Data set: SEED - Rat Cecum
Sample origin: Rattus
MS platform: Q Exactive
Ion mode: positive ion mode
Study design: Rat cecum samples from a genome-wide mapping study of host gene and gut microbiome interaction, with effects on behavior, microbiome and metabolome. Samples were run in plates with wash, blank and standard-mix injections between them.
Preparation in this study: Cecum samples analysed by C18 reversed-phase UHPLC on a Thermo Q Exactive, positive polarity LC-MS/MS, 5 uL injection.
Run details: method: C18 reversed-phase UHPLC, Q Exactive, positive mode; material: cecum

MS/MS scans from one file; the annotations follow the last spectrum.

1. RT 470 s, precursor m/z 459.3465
(69.0703 5) [C5H9+] (81.0698 5) [C6H9+] (95.0853 8) [C7H11+] (97.1011 4) [C7H13+] (135.1170 6) [C10H15+] (149.0963 15) [C10H13O+] (163.1121 7) [C11H15O+] (165.0909 100) [C10H13O2+] (169.9271 4) (177.0912 9) [C11H13O2+] (205.1219 15) [C13H17O2+] (305.8943 4) (306.3094 4)
2. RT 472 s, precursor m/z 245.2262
(81.0699 17) [C6H9+] (91.0542 14) [C7H7+] (93.0700 16) [C7H9+] (95.0851 22) [C7H11+] (105.0698 18) [C8H9+] (107.0856 18) [C8H11+] (109.1012 16) [C8H13+] (119.0857 21) [C9H11+] (121.1012 19) [C9H13+] (133.1010 30) [C10H13+] (135.1168 12) [C10H15+] (147.1171 23) [C11H15+] (149.1323 16) [C11H17+] (161.1326 25) [C12H17+] (163.1483 13) [C12H19+] (175.1479 20) [C13H19+] (189.1640 11) [C14H21+] (245.2264 100) [C18H29+ precursor]
3. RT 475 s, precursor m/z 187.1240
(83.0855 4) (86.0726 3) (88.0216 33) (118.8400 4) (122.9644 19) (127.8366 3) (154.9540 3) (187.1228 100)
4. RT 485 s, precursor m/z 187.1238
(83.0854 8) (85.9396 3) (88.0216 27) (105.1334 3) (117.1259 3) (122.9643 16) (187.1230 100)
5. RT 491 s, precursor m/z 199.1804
(51.0498 5) (69.0702 8) [C5H9+] (74.0967 100) [C4H12N+] (74.9739 5) (83.0857 8) [C6H11+] (90.9767 12) (91.0542 8) [C7H7+] (100.0757 37) [C5H10NO+] (102.0910 5) [C5H12NO+] (117.9595 53) (134.9724 5) (135.9701 12) (199.1821 24) [C11H23N2O+ precursor]
6. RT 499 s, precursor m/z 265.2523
(55.0548 19) [C4H7+] (57.0705 20) [C4H9+] (67.0547 21) [C5H7+] (69.0702 46) [C5H9+] (81.0702 23) [C6H9+] (83.0859 30) [C6H11+] (93.0700 9) [C7H9+] (95.0855 34) [C7H11+] (97.1014 28) [C7H13+] (107.0861 6) [C8H11+] (109.1013 25) [C8H13+] (111.1169 8) [C8H15+] (121.1010 17) [C9H13+] (135.1168 27) [C10H15+] (137.1326 5) [C10H17+] (149.1330 16) [C11H17+] (247.2416 33) [C18H31+] (265.2521 100) [C18H33O+ precursor]
7. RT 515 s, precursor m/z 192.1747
(52.9020 1) (126.9253 1) (129.9751 1) (130.9665 1) (133.0646 1) (134.0967 1) [C9H12N+] (148.1122 17) [C10H14N+] (149.1159 5) (169.9905 2) (172.9764 1) (174.1274 2) (192.1747 100) [C13H22N+ precursor]
8. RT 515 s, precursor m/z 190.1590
(67.0319 1) (116.0517 1) (130.1490 1) (146.0960 1) [C10H12N+] (148.1122 19) [C10H14N+] (149.0235 17) (174.1147 1) (174.1278 2) [C12H16N+] (190.1590 100) [C13H20N+ precursor]
9. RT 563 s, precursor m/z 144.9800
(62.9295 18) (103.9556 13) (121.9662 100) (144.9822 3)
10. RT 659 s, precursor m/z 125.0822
(83.0605 7) [C4H7N2+] (84.0446 4) (84.0558 8) [C3H6N3+] (94.0308 2) (125.0823 100) [C5H9N4+ precursor]
11. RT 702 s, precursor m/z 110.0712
(68.0499 2) [C4H6N+] (69.0450 9) [C3H5N2+] (70.0656 2) [C4H8N+] (83.0604 2) [C4H7N2+] (93.0443 2) [C5H5N2+] (110.0713 100) [C5H8N3+ precursor]
12. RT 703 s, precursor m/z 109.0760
(68.0498 4) [C4H6N+] (69.0450 3) [C3H5N2+] (93.0445 1) [C5H5N2+] (109.0761 100) [C6H9N2+ precursor]
13. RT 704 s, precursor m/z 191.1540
(148.1119 96) [C10H14N+] (149.0823 3) (149.1152 5) (150.1027 3) (174.1277 5) [C12H16N+] (191.1540 100) [C12H19N2+ precursor]
14. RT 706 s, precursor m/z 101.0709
(59.0608 100) [C2H7N2+] (60.0448 11) [C2H6NO+] (84.0445 21) [C4H6NO+] (101.0709 24) [C4H9N2O+ precursor]
15. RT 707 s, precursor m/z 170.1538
(60.0448 20) [C2H6NO+] (69.0702 36) [C5H9+] (89.0710 3) (111.1168 15) [C8H15+] (128.1433 100) [C8H18N+] (128.9507 3) (129.1468 5) (170.1539 61) [C10H20NO+ precursor]
16. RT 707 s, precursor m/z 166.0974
(83.0605 18) [C4H7N2+] (107.0604 6) [C6H7N2+] (124.0869 100) [C6H10N3+] (125.0710 8) [C6H9N2O+] (125.0821 16) (125.0905 3) (142.9669 5) (148.0868 19) [C8H10N3+] (149.0819 4) (166.0972 32) [C8H12N3O+ precursor]
17. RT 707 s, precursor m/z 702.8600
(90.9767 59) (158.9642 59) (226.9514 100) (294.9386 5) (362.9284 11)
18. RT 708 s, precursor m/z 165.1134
(66.0341 6) [C4H4N+] (83.0605 70) [C4H7N2+] (107.0603 38) [C6H7N2+] (123.0915 6) [C7H11N2+] (124.0869 41) [C6H10N3+] (125.0711 4) (125.0820 15) [C5H9N4+] (142.9669 12) (147.0914 5) (148.0868 92) [C8H10N3+] (149.0802 4) (165.1136 100) [C8H13N4+ precursor]
19. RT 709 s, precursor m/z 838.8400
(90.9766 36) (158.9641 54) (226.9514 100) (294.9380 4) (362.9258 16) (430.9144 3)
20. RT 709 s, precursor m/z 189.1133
(107.0604 7) [C6H7N2+] (108.0557 1) [C5H6N3+] (134.9965 1) (147.0912 1) [C9H11N2+] (148.0867 13) [C8H10N3+] (149.0708 2) (149.0825 3) [C7H9N4+] (172.0868 9) [C10H10N3+] (173.0822 2) [C9H9N4+] (189.1135 100) [C10H13N4+ precursor]

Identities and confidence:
1 (459.3465): Ion formula C29H47O4+; adduct and structure open. Likely class: Prenol lipids.
2 (245.2262): Ion formula C18H29+; adduct and structure open.
3 (187.1240): Not annotated.
4 (187.1238): Unknown.
5 (199.1804): Likely formula C11H22N2O ([M+H]+, ion C11H23N2O+). Confidence 0.92.
Candidates for C11H22N2O [M+H]+, with the chance of each: 38% 3-cyclohexyl-1,1-diethylurea, CCN(CC)C(=O)NC1CCCCC1; 62% not listed
6 (265.2523): FA 18:1, C18H34O2, [M+H-H2O]+ (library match).
7 (192.1747): Ion formula C13H22N+; adduct and structure open. Confidence 1.00.
8 (190.1590): Ion formula C13H20N+; adduct and structure open.
Candidates for C13H19N [M+H]+, with the chance of each: 4% 3,3-dimethyl-6-propan-2-yl-1,2-dihydroindole, CC(C)c1ccc2c(c1)NCC2(C)C; 4% 2-methyl-8-propan-2-yl-1,2,3,4-tetrahydroquinoline, CC1CCc2cccc(C(C)C)c2N1; 4% 3,3-dimethyl-7-propan-2-yl-1,2-dihydroindole, CC(C)c1cccc2c1NCC2(C)C; 88% not listed
9 (144.9800): Unassigned.
10 (125.0822): Ion formula C5H9N4+; adduct and structure open.
11 (110.0712): Ion formula C5H8N3+; adduct and structure open. Confidence 1.00.
12 (109.0760): Ion formula C6H9N2+; adduct and structure open.
13 (191.1540): Likely formula C12H18N2 ([M+H]+, ion C12H19N2+). Confidence 0.82.
14 (101.0709): Likely formula C4H8N2O ([M+H]+, ion C4H9N2O+). Likely class: Carboxylic acids and derivatives.
Candidates for C4H8N2O [M+H]+, with the chance of each: 20% N-(1-aminoethylidene)acetamide, CC(=O)N=C(C)N; 5% N-(methyliminomethyl)acetamide, CN=CNC(C)=O; 75% not listed
15 (170.1538): Ion formula C10H20NO+; adduct and structure open. Confidence 1.00.
16 (166.0974): Likely formula C8H11N3O ([M+H]+, ion C8H12N3O+).
Candidates for C8H11N3O [M+H]+, with the chance of each: 9% N-(2,5-dimethylpyrimidin-4-yl)acetamide, CC(=O)Nc1nc(C)ncc1C (in silico); 4% CC(=O)Nc1cnc(C)nc1C (in silico); 4% CC(=O)Nc1nc(C)cnc1C (in silico); 83% not listed
17 (702.8600): Unknown.
18 (165.1134): Ion formula C8H13N4+; adduct and structure open.
19 (838.8400): No confident match or formula.
20 (189.1133): Ion formula C10H13N4+; adduct and structure open. Confidence 1.00.
